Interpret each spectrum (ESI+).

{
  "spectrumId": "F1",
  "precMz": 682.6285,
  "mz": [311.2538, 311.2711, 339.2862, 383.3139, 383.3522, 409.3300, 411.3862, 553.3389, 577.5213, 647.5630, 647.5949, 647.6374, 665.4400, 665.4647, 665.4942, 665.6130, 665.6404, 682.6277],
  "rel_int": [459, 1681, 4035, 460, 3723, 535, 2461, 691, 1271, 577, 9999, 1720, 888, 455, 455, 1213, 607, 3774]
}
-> No annotation. Elutes at 9.2 min.

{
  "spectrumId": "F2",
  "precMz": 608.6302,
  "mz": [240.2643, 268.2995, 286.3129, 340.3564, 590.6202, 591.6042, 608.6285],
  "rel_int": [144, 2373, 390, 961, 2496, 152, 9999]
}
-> No annotation. Elutes at 9.0 min.

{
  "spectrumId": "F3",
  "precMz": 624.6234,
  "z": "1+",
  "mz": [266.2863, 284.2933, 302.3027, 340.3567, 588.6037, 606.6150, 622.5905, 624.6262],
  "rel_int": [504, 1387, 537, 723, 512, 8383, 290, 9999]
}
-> Lipid Cer 40:0;O2 (C40H81NO3, [M+H]+), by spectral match. Only the total of carbons and double bonds is known. Elutes at 8.1 min.
Fragment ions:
266.2863 = C18H36N+
284.2933 = C18H38NO+
340.3567 = C22H46NO+
606.6150 = C40H80NO2+ (loss of H2O)
624.6262 = C40H82NO3+ precursor

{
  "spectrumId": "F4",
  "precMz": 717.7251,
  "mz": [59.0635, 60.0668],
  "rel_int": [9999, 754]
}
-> Unassigned. Elutes at 9.3 min.

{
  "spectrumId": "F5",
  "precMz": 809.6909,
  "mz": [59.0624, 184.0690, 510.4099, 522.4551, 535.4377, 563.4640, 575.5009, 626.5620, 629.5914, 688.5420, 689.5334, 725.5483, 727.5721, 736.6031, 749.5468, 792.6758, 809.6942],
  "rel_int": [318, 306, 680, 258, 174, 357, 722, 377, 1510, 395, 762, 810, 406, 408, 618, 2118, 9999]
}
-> Unknown. Elutes at 8.9 min.

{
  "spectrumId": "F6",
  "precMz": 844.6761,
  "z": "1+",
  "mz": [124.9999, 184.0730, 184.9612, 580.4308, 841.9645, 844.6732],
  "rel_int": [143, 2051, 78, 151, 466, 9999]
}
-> [M+H]+ of PC 40:1, C48H94NO8P (rule-based lipid annotation). Sum composition; the individual chains are not resolved. Elutes at 8.3 min.
Fragment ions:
124.9999 = C2H6O4P+
184.0730 = C5H15NO4P+
580.4308 = C30H63NO7P+
844.6732 = C48H95NO8P+ precursor

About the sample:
Species: Mus musculus
Sample metadata: genotype: db/db diabetic; method: positive ion mode; material: Sciatic Nerve; health: diabetic
Study: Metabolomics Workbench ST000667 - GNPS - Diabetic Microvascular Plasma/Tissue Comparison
